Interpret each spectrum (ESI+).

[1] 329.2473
strong (>30%): 329.247 [C22H33O2+ precursor]
medium (5-30%): 121.101 [C9H13+] 133.101 [C10H13+ loss of C12H20O2] 93.070 [C7H9+] 131.086 [C10H11+ loss of C12H22O2] 81.070 [C6H9+] 119.086 [C9H11+] 145.101 [C11H13+ loss of C11H20O2] 161.133 [C12H17+ loss of C10H16O2] 147.117 [C11H15+ loss of C11H18O2] 95.086 [C7H11+] 109.101 [C8H13+] 175.148 [C13H19+ loss of C9H14O2] 107.086 [C8H11+] 135.117 [C10H15+ loss of C12H18O2] 67.055 [C5H7+] 173.133 [C13H17+ loss of C9H16O2] 159.117 [C12H15+ loss of C10H18O2] 91.054 [C7H7+] 105.070 [C8H9+] 201.164 [C15H21+ loss of C7H12O2] 117.070 [C9H9+] 149.133 [C11H17+ loss of C11H16O2] 187.148 [C14H19+ loss of C8H14O2] 269.226 [C20H29+ loss of C2H4O2] 215.180 [C16H23+ loss of C6H10O2] 163.148 [C12H19+ loss of C10H14O2] 311.237 [C22H31O+ loss of H2O]
Composition C22H33O2+; not identified further. (p = 1.00). Retention 7.7 min.

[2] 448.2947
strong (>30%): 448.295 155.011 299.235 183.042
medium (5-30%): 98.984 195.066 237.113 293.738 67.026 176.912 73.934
No annotation. Retention 7.7 min.

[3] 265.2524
strong (>30%): 265.253 [C18H33O+ precursor] 95.086 [C7H11+ loss of C11H22O] 69.070 [C5H9+ loss of C13H24O] 83.086 [C6H11+ loss of C12H22O] 81.070 [C6H9+ loss of C12H24O] 121.101 [C9H13+ loss of C9H20O] 135.117 [C10H15+ loss of C8H18O] 97.101 [C7H13+ loss of C11H20O] 67.055 [C5H7+ loss of C13H26O] 109.101 [C8H13+ loss of C10H20O]
medium (5-30%): 247.242 [C18H31+ loss of H2O] 55.055 [C4H7+] 93.070 [C7H9+ loss of C11H24O] 149.133 [C11H17+ loss of C7H16O] 111.117 [C8H15+ loss of C10H18O] 57.070 [C4H9+] 107.086 [C8H11+ loss of C10H22O] 123.117 [C9H15+ loss of C9H18O] 79.054 [C6H7+ loss of C12H26O] 71.086 [C5H11+ loss of C13H22O] 163.149 [C12H19+ loss of C6H14O] 97.065 [C6H9O+ loss of C12H24] 85.101 [C6H13+ loss of C12H20O] 137.133 [C10H17+ loss of C8H16O] 151.148 [C11H19+ loss of C7H14O] 111.080 [C7H11O+ loss of C11H22] 153.127 [C10H17O+ loss of C8H16]
weak (<5%): 165.164 [C12H21+ loss of C6H12O]
Composition C18H33O+; not identified further. Likely class: Fatty Acyls. (p = 1.00). Retention 7.8 min.

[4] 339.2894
strong (>30%): 339.290 [C21H39O3+ precursor] 69.070 [C5H9+] 83.086 [C6H11+] 95.086 [C7H11+] 81.070 [C6H9+] 97.101 [C7H13+] 121.101 [C9H13+]
medium (5-30%): 55.055 [C4H7+] 67.055 [C5H7+] 57.034 [C3H5O+] 109.101 [C8H13+] 135.117 [C10H15+] 57.070 [C4H9+] 93.070 [C7H9+] 71.086 [C5H11+] 107.086 [C8H11+] 111.117 [C8H15+] 79.054 [C6H7+] 149.133 [C11H17+ loss of C10H22O3] 85.101 [C6H13+] 97.065 [C6H9O+] 123.117 [C9H15+] 265.253 [C18H33O+ loss of C3H6O2] 111.080 [C7H11O+] 247.242 [C18H31+ loss of C3H8O3]
weak (<5%): 125.096 [C8H13O+] 163.148 [C12H19+ loss of C9H20O3] 139.112 [C9H15O+]
Composition C21H39O3+; not identified further. Likely class: Glycerolipids. (p = 1.00). Retention 7.8 min.

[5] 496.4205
strong (>30%): 89.060 133.086 283.175 [C12H27O7+]
medium (5-30%): 184.074 177.112 104.107
C26H58NO7+; most likely C26H54O7 as [M+NH4]+. No structure assigned. Likely class: Organooxygen compounds. (p = 0.90). Retention 7.8 min.
Structure candidates for C26H54O7 [M+NH4]+, most likely first: 0.30 3,6,9,12,15,18-Hexaoxadotriacontan-1-ol, CCCCCCCCCCCCCCOCCOCCOCCOCCOCCOCCO | 0.07 CCCCCCCCCCCCC(C)OCCOCCOCCOCCOCCOCCO (in silico) | 0.63 something else

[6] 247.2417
strong (>30%): 121.101 [C9H13+ loss of C9H18] 247.242 [C18H31+ precursor] 135.117 [C10H15+ loss of C8H16] 95.086 [C7H11+ loss of C11H20] 81.070 [C6H9+ loss of C12H22] 93.070 [C7H9+ loss of C11H22] 107.086 [C8H11+ loss of C10H20]
medium (5-30%): 149.133 [C11H17+ loss of C7H14] 67.055 [C5H7+ loss of C13H24] 79.054 [C6H7+ loss of C12H24] 109.101 [C8H13+ loss of C10H18] 163.148 [C12H19+ loss of C6H12] 83.086 [C6H11+ loss of C12H20] 69.070 [C5H9+ loss of C13H22] 124.087 123.117 [C9H15+ loss of C9H16] 165.164 [C12H21+ loss of C6H10] 177.164 [C13H21+ loss of C5H10] 191.180 [C14H23+ loss of C4H8] 97.101 [C7H13+ loss of C11H18]
weak (<5%): 151.148 [C11H19+ loss of C7H12] 55.055 [C4H7+ loss of C14H24] 57.070 122.105 137.132
Composition C18H31+; not identified further. (p = 1.00). Retention 7.8 min.

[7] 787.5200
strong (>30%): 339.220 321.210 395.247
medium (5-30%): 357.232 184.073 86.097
Not annotated. Retention 7.9 min.

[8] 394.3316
strong (>30%): 86.097 [C5H12N+] 132.102 [C6H14NO2+]
medium (5-30%): 339.222 321.211 95.085 [C7H11+] 226.839 87.100 149.159 81.071 [C6H9+]
Lipid FA 18:2 amide of leucine (C24H43NO3, [M+H]+), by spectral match. Class: N-acyl amide. Retention 7.9 min.

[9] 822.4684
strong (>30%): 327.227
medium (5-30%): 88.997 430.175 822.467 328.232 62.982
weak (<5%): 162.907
Unassigned. Retention 7.9 min.

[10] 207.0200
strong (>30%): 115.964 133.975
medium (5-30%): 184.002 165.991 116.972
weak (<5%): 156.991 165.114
No annotation. Retention 8.0 min.

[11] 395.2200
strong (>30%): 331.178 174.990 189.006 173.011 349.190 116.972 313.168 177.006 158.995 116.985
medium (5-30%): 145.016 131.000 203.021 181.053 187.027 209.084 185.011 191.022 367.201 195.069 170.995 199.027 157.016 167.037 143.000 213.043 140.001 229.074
No annotation. Retention 8.2 min.

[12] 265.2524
strong (>30%): 265.253 [C18H33O+ precursor] 95.086 [C7H11+ loss of C11H22O] 69.070 [C5H9+ loss of C13H24O] 83.086 [C6H11+ loss of C12H22O] 81.070 [C6H9+ loss of C12H24O] 97.101 [C7H13+ loss of C11H20O] 121.101 [C9H13+ loss of C9H20O] 135.117 [C10H15+ loss of C8H18O] 247.242 [C18H31+ loss of H2O] 109.101 [C8H13+ loss of C10H20O]
medium (5-30%): 67.055 [C5H7+ loss of C13H26O] 55.055 [C4H7+] 93.070 [C7H9+ loss of C11H24O] 107.086 [C8H11+ loss of C10H22O] 57.070 [C4H9+] 163.148 [C12H19+ loss of C6H14O] 149.133 [C11H17+ loss of C7H16O] 71.086 [C5H11+ loss of C13H22O] 123.117 [C9H15+ loss of C9H18O] 111.117 [C8H15+ loss of C10H18O] 85.101 [C6H13+ loss of C12H20O]
weak (<5%): 79.054 [C6H7+ loss of C12H26O] 151.148 [C11H19+ loss of C7H14O] 111.081 [C7H11O+ loss of C11H22] 57.034 [C3H5O+] 165.164 [C12H21+ loss of C6H12O] 137.133 [C10H17+ loss of C8H16O] 108.088
Lipid FA 18:1 (C18H34O2, [M+H-H2O]+), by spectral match. Double-bond position and branching are not determined. Belongs to fatty acid. Retention 8.3 min.

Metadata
Source: Mus musculus
Acquired on: Q Exactive
Preparation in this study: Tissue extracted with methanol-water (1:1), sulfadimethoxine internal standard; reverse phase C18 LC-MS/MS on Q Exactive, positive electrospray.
Extract: methanol-water (1:1)
Method: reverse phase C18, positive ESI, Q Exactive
Title: ABX 3D Mouse Plates 1-16
Keywords: 3DMouse
